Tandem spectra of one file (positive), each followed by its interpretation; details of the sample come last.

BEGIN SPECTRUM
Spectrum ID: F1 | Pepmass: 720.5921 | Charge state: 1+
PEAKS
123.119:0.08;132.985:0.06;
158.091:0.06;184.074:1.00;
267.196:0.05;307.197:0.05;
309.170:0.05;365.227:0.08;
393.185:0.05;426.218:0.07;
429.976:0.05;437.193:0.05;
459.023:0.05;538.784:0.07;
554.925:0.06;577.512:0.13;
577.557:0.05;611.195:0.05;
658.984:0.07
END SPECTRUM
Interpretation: Lipid: PC O-32:0 (C40H82NO7P, [M+H]+). RT 370 s.
Peaks:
- m/z 577.557 C38H73O3+ loss of C2H10NO4P
- m/z 267.196 C16H27O3+

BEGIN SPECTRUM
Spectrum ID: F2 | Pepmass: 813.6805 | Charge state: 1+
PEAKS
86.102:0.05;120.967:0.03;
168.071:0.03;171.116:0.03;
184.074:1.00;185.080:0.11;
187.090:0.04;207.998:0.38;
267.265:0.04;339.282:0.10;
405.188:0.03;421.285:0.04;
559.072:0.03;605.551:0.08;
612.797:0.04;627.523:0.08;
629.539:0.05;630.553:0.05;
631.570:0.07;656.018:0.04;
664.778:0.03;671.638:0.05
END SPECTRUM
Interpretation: SM 42:2;O2, C47H93N2O6P, [M+H]+; sphingomyelin by its class-specific fragments. Only the total of carbons and double bonds is known. RT 385 s.
Peaks:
- m/z 631.570 C40H75N2O3+ loss of C7H19O3P
- m/z 627.523 C36H72N2O4P+ loss of C11H22O2
- m/z 207.998 C5H7NO6P+

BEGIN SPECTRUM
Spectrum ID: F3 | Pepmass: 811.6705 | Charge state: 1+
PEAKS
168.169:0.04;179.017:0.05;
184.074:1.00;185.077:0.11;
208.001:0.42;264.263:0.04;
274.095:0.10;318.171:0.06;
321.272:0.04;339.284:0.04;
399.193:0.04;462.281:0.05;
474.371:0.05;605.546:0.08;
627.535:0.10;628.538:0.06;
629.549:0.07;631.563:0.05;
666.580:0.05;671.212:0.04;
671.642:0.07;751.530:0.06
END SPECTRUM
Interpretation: Level 3: SM 42:3;O2 | C47H91N2O6P | [M+H]+. RT 386 s.
Peaks:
- m/z 628.538 C37H75NO4P+ loss of C10H17NO2
- m/z 474.371 C26H53NO4P+

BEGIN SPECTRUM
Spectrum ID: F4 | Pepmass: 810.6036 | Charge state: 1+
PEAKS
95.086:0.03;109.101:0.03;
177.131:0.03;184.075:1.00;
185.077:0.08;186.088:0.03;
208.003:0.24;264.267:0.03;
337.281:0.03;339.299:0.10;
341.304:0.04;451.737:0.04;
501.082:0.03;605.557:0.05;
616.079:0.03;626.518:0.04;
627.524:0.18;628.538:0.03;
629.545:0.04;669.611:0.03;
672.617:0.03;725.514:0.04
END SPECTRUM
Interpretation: Fragments are those of a phosphatidylcholine. Mass fits PC 38:4, C46H84NO8P, as [M+H]+. RT 415 s.
Peaks:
- m/z 605.557 C36H78O4P+

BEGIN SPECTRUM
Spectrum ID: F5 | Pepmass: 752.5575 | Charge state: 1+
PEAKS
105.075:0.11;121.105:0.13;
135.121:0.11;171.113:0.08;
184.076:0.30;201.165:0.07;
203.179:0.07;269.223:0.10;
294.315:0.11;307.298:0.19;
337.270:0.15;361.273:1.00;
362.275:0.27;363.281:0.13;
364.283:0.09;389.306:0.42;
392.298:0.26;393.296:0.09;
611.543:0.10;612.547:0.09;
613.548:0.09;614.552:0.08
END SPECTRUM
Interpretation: The ion is C43H79NO7P+. (p = 0.99). RT 420 s.
Peaks:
- m/z 614.552 C40H72NO3+ loss of C3H7O4P
- m/z 612.547 C37H75NO3P+ loss of C6H4O4
- m/z 611.543 C41H71O3+ loss of C2H8NO4P
- m/z 393.296 C24H41O4+
- m/z 364.283 C22H38NO3+
- m/z 361.273 C23H37O3+
- m/z 307.298 C21H39O+
- m/z 294.315 C20H40N+
- m/z 203.179 C15H23+

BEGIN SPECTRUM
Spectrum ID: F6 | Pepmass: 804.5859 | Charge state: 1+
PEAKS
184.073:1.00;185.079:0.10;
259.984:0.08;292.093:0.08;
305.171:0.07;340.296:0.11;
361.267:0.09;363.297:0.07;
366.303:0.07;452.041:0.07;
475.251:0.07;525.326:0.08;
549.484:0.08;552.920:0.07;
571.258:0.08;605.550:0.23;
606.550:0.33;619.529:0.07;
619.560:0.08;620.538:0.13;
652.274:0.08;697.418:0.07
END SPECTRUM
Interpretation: Level 4: C47H83NO7P+. RT 420 s.
Peaks:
- m/z 605.550 C39H73O4+ loss of C8H10NO3P
- m/z 549.484 C35H65O4+
- m/z 305.171 C18H25O4+
- m/z 292.093 C11H19NO6P+

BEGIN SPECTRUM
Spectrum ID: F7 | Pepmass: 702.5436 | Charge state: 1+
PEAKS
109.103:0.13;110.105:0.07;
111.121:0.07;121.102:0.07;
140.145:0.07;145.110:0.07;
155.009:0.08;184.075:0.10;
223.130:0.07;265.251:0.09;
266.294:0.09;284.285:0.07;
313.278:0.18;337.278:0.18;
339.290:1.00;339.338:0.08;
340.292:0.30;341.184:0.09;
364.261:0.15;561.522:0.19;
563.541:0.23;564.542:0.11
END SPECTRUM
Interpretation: The ion is C39H77NO7P+. Class: Glycerophospholipids. (p = 0.98). RT 436 s.
Peaks:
- m/z 563.541 C37H71O3+ loss of C2H6NO4P
- m/z 561.522 C37H69O3+ loss of C2H8NO4P
- m/z 339.290 C21H39O3+
- m/z 265.251 C18H33O+
- m/z 155.009 C3H8O5P+
- m/z 121.102 C9H13+

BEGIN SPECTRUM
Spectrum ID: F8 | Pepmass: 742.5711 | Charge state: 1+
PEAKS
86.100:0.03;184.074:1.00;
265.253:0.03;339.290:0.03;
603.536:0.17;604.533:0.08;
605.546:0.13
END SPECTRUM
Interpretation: Lipid: PC O-34:3 (C42H80NO7P, [M+H]+). RT 449 s.
Peaks:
- m/z 605.546 C39H73O4+ loss of C3H8NO3P
- m/z 603.536 C39H71O4+ loss of C3H10NO3P

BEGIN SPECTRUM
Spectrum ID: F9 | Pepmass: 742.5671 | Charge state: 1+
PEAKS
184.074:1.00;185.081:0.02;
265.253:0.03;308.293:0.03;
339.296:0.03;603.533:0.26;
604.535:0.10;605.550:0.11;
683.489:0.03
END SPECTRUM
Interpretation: Ion C42H81NO7P+, likely [M+H]+ of C42H80NO7P; structure open. (p = 0.93). RT 454 s.
Peaks:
- m/z 605.550 C39H73O4+ loss of C3H8NO3P
- m/z 603.533 C39H71O4+ loss of C3H10NO3P

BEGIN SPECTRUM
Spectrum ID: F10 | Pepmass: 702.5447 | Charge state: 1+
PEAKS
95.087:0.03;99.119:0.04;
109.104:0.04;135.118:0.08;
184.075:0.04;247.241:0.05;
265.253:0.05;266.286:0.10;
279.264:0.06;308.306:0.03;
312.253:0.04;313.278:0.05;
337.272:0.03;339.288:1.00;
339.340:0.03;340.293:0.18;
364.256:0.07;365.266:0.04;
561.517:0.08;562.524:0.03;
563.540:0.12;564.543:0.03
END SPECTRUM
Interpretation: The ion is C39H77NO7P+. Class: Glycerophospholipids. (p = 1.00). RT 468 s.
Peaks:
- m/z 563.540 C37H71O3+ loss of C2H6NO4P
- m/z 365.266 C22H37O4+
- m/z 339.288 C21H39O3+
- m/z 265.253 C18H33O+
- m/z 247.241 C18H31+

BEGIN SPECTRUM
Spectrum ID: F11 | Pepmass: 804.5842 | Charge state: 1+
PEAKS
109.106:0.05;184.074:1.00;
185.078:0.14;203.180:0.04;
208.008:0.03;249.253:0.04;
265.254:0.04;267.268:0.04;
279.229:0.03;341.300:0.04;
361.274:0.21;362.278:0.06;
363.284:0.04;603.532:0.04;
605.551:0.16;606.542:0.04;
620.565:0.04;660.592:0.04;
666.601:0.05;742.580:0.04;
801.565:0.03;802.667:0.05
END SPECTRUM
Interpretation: Level 4: C47H83NO7P+. RT 470 s.
Peaks:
- m/z 606.542 C38H72NO4+ loss of C9H11O3P
- m/z 605.551 C39H73O4+ loss of C8H10NO3P
- m/z 361.274 C23H37O3+
- m/z 265.254 C18H33O+
- m/z 203.180 C15H23+

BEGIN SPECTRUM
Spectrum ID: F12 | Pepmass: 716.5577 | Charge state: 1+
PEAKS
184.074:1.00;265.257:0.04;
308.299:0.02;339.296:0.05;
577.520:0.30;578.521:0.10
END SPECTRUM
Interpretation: ether phosphatidylcholine; PC O-32:2; C40H78NO7P; [M+H]+. RT 471 s.
Peaks:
- m/z 577.520 C37H69O4+ loss of C3H10NO3P

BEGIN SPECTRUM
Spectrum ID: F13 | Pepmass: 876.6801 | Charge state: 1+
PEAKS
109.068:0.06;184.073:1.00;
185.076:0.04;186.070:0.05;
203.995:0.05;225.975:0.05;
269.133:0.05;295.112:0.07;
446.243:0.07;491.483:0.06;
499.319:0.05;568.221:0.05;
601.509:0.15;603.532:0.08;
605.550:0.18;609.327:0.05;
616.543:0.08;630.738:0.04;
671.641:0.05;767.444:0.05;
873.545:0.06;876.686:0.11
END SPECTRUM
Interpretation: ether phosphatidylcholine; PC O-44:6; C52H94NO7P; [M+H]+. Sum composition; the individual chains are not resolved. RT 475 s.
Peaks:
- m/z 876.686 C52H95NO7P+ (precursor)
- m/z 616.543 C36H75NO4P+
- m/z 605.550 C39H73O4+
- m/z 603.532 C39H71O4+
- m/z 499.319 C27H48O6P+
- m/z 491.483 C33H63O2+
- m/z 295.112 C22H15O+
- m/z 269.133 C21H17+

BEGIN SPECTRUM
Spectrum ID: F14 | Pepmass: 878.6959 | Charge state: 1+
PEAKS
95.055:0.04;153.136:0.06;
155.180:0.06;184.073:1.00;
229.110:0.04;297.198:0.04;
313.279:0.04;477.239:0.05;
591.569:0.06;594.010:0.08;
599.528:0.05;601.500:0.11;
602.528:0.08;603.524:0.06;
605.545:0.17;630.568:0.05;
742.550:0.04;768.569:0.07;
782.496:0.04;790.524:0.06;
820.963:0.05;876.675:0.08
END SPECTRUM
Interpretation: Level 3: PC O-44:5 | C52H96NO7P | [M+H]+. RT 478 s.
Peaks:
- m/z 602.528 C35H73NO4P+
- m/z 591.569 C39H75O3+
- m/z 155.180 C11H23+

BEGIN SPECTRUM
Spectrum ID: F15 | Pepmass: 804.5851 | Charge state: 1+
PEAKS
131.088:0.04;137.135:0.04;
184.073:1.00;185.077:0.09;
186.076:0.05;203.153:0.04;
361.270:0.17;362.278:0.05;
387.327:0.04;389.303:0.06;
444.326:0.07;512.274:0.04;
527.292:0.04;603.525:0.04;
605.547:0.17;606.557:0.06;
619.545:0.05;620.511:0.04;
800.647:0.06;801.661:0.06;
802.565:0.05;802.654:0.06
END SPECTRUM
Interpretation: Formula only (level 4): ion C47H83NO7P+; adduct uncertain. RT 480 s.
Peaks:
- m/z 605.547 C39H73O4+ loss of C8H10NO3P
- m/z 444.326 C24H47NO4P+
- m/z 389.303 C25H41O3+
- m/z 362.278 C19H41NO3P+
- m/z 361.270 C23H37O3+

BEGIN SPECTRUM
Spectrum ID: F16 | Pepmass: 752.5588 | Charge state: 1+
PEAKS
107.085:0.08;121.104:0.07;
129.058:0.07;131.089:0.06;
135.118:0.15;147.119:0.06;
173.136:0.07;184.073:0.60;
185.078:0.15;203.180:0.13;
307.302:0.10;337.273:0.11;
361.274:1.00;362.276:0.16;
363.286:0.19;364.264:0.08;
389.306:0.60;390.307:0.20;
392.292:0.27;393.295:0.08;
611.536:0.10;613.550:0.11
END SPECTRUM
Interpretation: The ion is C43H79NO7P+. (p = 0.99). RT 482 s.
Peaks:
- m/z 611.536 C41H71O3+ loss of C2H8NO4P
- m/z 389.306 C25H41O3+
- m/z 364.264 C25H34NO+
- m/z 363.286 C23H39O3+
- m/z 361.274 C23H37O3+
- m/z 337.273 C21H37O3+
- m/z 203.180 C15H23+
- m/z 135.118 C10H15+
- m/z 107.085 C8H11+

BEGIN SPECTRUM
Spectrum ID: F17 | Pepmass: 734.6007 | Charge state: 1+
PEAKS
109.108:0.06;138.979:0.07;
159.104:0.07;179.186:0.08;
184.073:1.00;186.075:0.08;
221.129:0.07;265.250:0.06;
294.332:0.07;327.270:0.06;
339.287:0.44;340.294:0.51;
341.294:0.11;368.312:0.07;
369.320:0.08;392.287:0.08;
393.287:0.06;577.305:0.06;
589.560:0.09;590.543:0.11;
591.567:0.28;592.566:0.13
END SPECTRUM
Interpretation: Lipid: PC O-33:0 (C41H84NO7P, [M+H]+). RT 486 s.
Peaks:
- m/z 592.566 C38H74NO3+ loss of C3H11O4P
- m/z 591.567 C39H75O3+ loss of C2H10NO4P
- m/z 368.312 C22H42NO3+
- m/z 339.287 C21H39O3+
- m/z 327.270 C23H35O+
- m/z 265.250 C18H33O+
- m/z 221.129 C10H22O3P+
- m/z 138.979 C2H4O5P+

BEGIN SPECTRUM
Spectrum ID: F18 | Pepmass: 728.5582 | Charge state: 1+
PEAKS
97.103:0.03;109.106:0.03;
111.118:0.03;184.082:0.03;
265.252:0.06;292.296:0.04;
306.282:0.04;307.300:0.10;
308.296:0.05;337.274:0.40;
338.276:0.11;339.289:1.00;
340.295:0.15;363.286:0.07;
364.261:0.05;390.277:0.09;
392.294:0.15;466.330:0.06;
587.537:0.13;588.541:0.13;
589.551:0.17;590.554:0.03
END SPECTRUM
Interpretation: [M+H]+ of PE O-36:3, C41H78NO7P. (p = 0.91). RT 492 s.
Peaks:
- m/z 589.551 C39H73O3+ loss of C2H6NO4P
- m/z 588.541 C35H75NO3P+ loss of C6H4O4
- m/z 587.537 C39H71O3+ loss of C2H8NO4P
- m/z 466.330 C23H49NO6P+
- m/z 363.286 C23H39O3+
- m/z 339.289 C21H39O3+
- m/z 337.274 C21H37O3+
- m/z 308.296 C20H38NO+
- m/z 307.300 C21H39O+
- m/z 265.252 C18H33O+

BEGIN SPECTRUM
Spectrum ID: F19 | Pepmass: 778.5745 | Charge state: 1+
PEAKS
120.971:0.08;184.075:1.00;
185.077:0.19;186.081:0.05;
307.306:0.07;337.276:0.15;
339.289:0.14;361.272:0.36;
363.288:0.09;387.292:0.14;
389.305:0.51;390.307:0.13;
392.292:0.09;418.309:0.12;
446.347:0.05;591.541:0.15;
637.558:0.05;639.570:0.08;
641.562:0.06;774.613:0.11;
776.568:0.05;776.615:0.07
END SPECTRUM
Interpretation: The ion is C45H81NO7P+. Class: Glycerophospholipids. (p = 0.96). RT 497 s.
Peaks:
- m/z 641.562 C39H78O4P+ loss of C6H3NO3
- m/z 639.570 C43H75O3+ loss of C2H6NO4P
- m/z 637.558 C43H73O3+ loss of C2H8NO4P
- m/z 591.541 C35H76O4P+ loss of C10H5NO3
- m/z 389.305 C25H41O3+
- m/z 363.288 C23H39O3+
- m/z 361.272 C23H37O3+
- m/z 339.289 C21H39O3+

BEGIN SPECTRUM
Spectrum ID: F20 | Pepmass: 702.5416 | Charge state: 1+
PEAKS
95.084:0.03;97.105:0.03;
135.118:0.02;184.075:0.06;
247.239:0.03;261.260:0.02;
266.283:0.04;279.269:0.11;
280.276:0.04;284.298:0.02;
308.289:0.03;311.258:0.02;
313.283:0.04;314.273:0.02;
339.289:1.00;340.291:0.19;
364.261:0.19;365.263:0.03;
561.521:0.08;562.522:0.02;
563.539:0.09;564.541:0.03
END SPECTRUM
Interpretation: The ion is C39H77NO7P+. Class: Glycerophospholipids. (p = 1.00). RT 499 s.
Peaks:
- m/z 563.539 C37H71O3+ loss of C2H6NO4P
- m/z 561.521 C37H69O3+ loss of C2H8NO4P
- m/z 339.289 C21H39O3+
- m/z 279.269 C19H35O+

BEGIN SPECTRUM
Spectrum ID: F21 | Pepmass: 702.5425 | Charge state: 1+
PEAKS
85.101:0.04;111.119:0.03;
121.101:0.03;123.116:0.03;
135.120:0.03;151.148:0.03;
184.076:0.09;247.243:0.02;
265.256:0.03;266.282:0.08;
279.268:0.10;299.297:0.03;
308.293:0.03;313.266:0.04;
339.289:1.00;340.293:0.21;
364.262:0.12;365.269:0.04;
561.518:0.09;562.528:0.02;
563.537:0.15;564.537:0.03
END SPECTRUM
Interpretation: The ion is C39H77NO7P+. (p = 1.00). RT 500 s.
Peaks:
- m/z 563.537 C37H71O3+ loss of C2H6NO4P
- m/z 365.269 C22H37O4+
- m/z 339.289 C21H39O3+
- m/z 279.268 C19H35O+
- m/z 266.282 C18H36N+

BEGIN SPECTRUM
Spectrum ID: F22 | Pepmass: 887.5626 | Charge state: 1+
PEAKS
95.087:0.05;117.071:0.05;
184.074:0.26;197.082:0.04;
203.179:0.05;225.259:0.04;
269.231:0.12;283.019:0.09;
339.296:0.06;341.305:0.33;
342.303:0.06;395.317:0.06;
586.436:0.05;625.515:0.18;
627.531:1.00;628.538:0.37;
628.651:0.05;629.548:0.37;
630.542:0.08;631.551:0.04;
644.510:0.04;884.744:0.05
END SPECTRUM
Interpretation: Ion C47H84O13P+, likely [M+H]+ of C47H83O13P; structure open. (p = 0.93). RT 506 s.
Peaks:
- m/z 629.548 C41H73O4+
- m/z 627.531 C41H71O4+
- m/z 395.317 C24H43O4+
- m/z 341.305 C21H41O3+
- m/z 283.019 C8H12O9P+
- m/z 203.179 C15H23+
- m/z 197.082 C10H13O4+
- m/z 117.071 C9H9+
- m/z 95.087 C7H11+

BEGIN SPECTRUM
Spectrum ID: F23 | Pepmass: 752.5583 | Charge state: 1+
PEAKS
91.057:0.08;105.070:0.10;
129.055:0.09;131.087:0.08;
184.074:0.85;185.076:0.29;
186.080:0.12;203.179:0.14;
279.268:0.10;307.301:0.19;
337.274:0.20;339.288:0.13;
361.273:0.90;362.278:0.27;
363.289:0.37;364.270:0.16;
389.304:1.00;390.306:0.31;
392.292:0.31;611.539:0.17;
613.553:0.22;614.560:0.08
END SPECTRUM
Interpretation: The ion is C43H79NO7P+. (p = 0.99). RT 515 s.
Peaks:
- m/z 613.553 C41H73O3+ loss of C2H6NO4P
- m/z 611.539 C41H71O3+ loss of C2H8NO4P
- m/z 389.304 C25H41O3+
- m/z 363.289 C23H39O3+
- m/z 361.273 C23H37O3+
- m/z 339.288 C21H39O3+
- m/z 337.274 C21H37O3+
- m/z 307.301 C21H39O+
- m/z 279.268 C19H35O+
- m/z 203.179 C15H23+
- m/z 131.087 C10H11+
- m/z 129.055 C6H9O3+
- m/z 105.070 C8H9+

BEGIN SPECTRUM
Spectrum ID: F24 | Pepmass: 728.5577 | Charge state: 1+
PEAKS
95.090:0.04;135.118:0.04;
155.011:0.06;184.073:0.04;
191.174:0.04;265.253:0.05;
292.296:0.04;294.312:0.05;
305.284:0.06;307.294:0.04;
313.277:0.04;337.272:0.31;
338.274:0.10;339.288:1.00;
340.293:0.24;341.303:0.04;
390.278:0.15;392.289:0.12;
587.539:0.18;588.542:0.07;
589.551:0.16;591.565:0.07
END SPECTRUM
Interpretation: [M+H]+ of PE O-36:3, C41H78NO7P. (p = 0.91). RT 523 s.
Peaks:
- m/z 589.551 C39H73O3+ loss of C2H6NO4P
- m/z 587.539 C39H71O3+ loss of C2H8NO4P
- m/z 392.289 C20H43NO4P+
- m/z 341.303 C21H41O3+
- m/z 339.288 C21H39O3+
- m/z 337.272 C21H37O3+
- m/z 305.284 C21H37O+
- m/z 294.312 C20H40N+
- m/z 265.253 C18H33O+
- m/z 155.011 C3H8O5P+

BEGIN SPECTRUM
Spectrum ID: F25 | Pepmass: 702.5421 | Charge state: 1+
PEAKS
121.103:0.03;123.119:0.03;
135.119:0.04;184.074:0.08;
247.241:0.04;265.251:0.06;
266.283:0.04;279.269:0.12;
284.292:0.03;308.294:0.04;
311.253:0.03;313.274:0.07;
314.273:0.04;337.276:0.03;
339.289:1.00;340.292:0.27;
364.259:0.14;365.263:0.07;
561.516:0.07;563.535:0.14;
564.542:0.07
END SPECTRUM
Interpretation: The ion is C39H77NO7P+. (p = 1.00). RT 530 s.
Peaks:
- m/z 339.289 C21H39O3+
- m/z 313.274 C19H37O3+
- m/z 308.294 C20H38NO+
- m/z 279.269 C19H35O+
- m/z 266.283 C18H36N+
- m/z 265.251 C18H33O+

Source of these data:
Organism or sample type: Homo sapiens
Instrument: maXis
This injection: blank or medium control
Sample: method: Bruker maXis Impact II, C18 reversed-phase LC-MS/MS; clinical group: cystic fibrosis; material: sputum; extract: ethyl acetate and methanol
Project: Longitudinal CF Sputum Samples
